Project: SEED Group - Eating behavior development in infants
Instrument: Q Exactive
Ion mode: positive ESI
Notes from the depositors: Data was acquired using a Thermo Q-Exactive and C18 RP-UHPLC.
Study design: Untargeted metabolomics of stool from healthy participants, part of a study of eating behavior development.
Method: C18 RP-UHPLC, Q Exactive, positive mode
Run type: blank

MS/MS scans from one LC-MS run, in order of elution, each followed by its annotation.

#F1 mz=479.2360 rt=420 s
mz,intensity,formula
263.1250,100,C13H20NaO4+
310.1253,82,C13H21NNaO6+
141.0157,72,C4H6NaO4+
432.2355,46,
123.1167,44,C9H15+
479.2359,43,C22H36N2NaO8+ precursor
385.2348,24,
81.0700,16,C6H9+
265.1041,5,C12H18NaO5+
433.2388,5,
264.1283,5,
311.1286,4,
Identity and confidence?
Likely formula C22H36N2O8 ([M+Na]+, ion C22H36N2NaO8+).

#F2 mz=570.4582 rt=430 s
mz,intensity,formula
89.0597,100,C4H9O2+
133.0859,63,C6H13O3+
371.2284,18,
177.1122,14,C8H17O4+
227.2009,7,C14H27O2+
Which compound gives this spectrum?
Likely formula C29H60O9 ([M+NH4]+, ion C29H64NO9+).
Possible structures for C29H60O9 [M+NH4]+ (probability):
CCCCCCCCCCCC(C)OCCOCCOCCOCCOCCOCCOCCOCCO: 26%
CCCCCCCCCCCCCOCCOCCOCCOCCOCCOCCOCCOCCO: 14%
CCCCCCCCCCC(CC)OCCOCCOCCOCCOCCOCCOCCOCCO (in silico): 4%
CCCCCCC(CCCCCC)OCCOCCOCCOCCOCCOCCOCCOCCO (in silico): 3%
something else: 53%

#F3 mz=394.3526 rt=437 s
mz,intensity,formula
195.1225,100,C8H19O5+
89.0596,88,
133.0858,47,
227.2005,13,
184.0734,6,
177.1120,6,
151.0963,5,C6H15O4+
71.0856,4,C5H11+
107.0701,4,C4H11O3+
57.0704,3,
What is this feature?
Likely formula C21H44O5 ([M+NH4]+, ion C21H48NO5+). Likely class: Organooxygen compounds.
Possible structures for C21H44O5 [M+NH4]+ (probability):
2-[2-[2-(2-tridecoxyethoxy)ethoxy]ethoxy]ethanol, CCCCCCCCCCCCCOCCOCCOCCOCCO: 12%
2-[2-[2-(2-tridecan-7-yloxyethoxy)ethoxy]ethoxy]ethanol, CCCCCCC(CCCCCC)OCCOCCOCCOCCO: 6%
CCCCCCCCCCCC(C)OCCOCCOCCOCCO (in silico): 4%
something else: 78%

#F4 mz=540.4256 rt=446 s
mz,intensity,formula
340.3210,100,C21H42NO2+
283.2626,59,C18H35O2+
123.1168,37,C9H15+
102.0912,33,C5H12NO+
540.4244,31,C31H58NO6+ precursor
81.0700,18,C6H9+
84.0807,7,C5H10N+
341.3256,7,
95.0855,5,C7H11+
Which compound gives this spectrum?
Likely formula C31H57NO6 ([M+H]+, ion C31H58NO6+).
Possible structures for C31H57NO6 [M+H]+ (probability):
CCCCCCCCCCCCCCCC(=O)OCCN1C(C)(C)CC(OC(=O)CCC(=O)O)CC1(C)C (in silico): 23%
something else: 77%

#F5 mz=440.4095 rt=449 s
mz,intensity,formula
440.4100,100,C27H54NO3+ precursor
340.3210,84,C21H42NO2+
283.2628,61,C18H35O2+
102.0913,17,C5H12NO+
300.2887,15,C18H38NO2+
62.0604,8,C2H8NO+
394.8263,6,
395.1853,6,
341.3251,6,
90.9766,5,
128.1069,4,C7H14NO+
81.0698,4,C6H9+
277.1694,4,
73.9948,3,
What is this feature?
Likely formula C27H53NO3 ([M+H]+, ion C27H54NO3+).
Possible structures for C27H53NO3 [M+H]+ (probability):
CCCCCCCCCCCCCCCC(=O)OCCN1C(C)(C)CC(O)CC1(C)C (in silico): 20%
something else: 80%

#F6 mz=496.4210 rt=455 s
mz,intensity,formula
89.0597,100,
133.0858,66,
283.1750,43,C12H27O7+
177.1122,19,
329.8554,3,
178.8431,3,
Identity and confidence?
Likely formula C26H54O7 ([M+NH4]+, ion C26H58NO7+).
Possible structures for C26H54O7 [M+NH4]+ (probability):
3,6,9,12,15,18-Hexaoxadotriacontan-1-ol, CCCCCCCCCCCCCCOCCOCCOCCOCCOCCOCCO: 30%
CCCCCCCCCCCCC(C)OCCOCCOCCOCCOCCOCCO (in silico): 7%
something else: 63%

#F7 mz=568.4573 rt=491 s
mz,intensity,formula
368.3524,100,C23H46NO2+
311.2929,53,
102.0913,50,C5H12NO+
123.1165,45,C9H15+
568.4572,35,C33H62NO6+ precursor
369.3553,11,
81.0701,10,C6H9+
90.9766,10,
167.9298,7,
354.0312,7,
368.0564,7,
130.1448,6,
Which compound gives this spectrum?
Likely formula C33H61NO6 ([M+H]+, ion C33H62NO6+).
Possible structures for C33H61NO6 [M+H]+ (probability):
CCCCCCCCCCCCCCCCCC(=O)OCCN1C(C)(C)CC(OC(=O)CCC(=O)O)CC1(C)C (in silico): 22%
something else: 78%

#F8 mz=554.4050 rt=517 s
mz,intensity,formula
554.4051,100,C31H56NO7+ precursor
83.0492,65,C5H7O+
81.0701,61,C6H9+
123.1165,50,C9H15+
198.1487,41,C11H20NO2+
436.3772,21,C27H50NO3+
298.1645,20,C15H24NO5+
337.3095,16,C22H41O2+
98.0597,16,C5H8NO+
95.0854,15,C7H11+
138.1274,13,C9H16N+
116.0703,13,C5H10NO2+
100.0754,8,C5H10NO+
122.0963,5,C8H12N+
109.1010,5,C8H13+
227.2023,5,
200.8458,4,
79.0542,4,C6H7+
Which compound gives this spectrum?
Likely formula C31H55NO7 ([M+H]+, ion C31H56NO7+).

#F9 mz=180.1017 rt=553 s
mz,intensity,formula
180.1012,100,C10H14NO2+ precursor
84.0809,38,C5H10N+ (C5H4O2 lost)
162.0916,14,C10H12NO+ (H2O lost)
111.9683,11,
116.9719,11,
110.0599,9,C6H8NO+ (C4H6O lost)
120.0807,7,C8H10N+ (C2H4O2 lost)
112.0760,7,C6H10NO+ (C4H4O lost)
146.0434,6,
61.9087,6,
Best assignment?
Likely formula C10H13NO2 ([M+H]+, ion C10H14NO2+).
Possible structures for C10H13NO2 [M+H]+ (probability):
O=C1CCN2C(=O)C3CCC3C2C1: 14%
Maltoxazine, O=C1CCC2=C1N1CCCC1OC2: 8%
1-pent-4-ynylpiperidine-2,6-dione, C#CCCCN1C(=O)CCCC1=O: 8%
something else: 70%
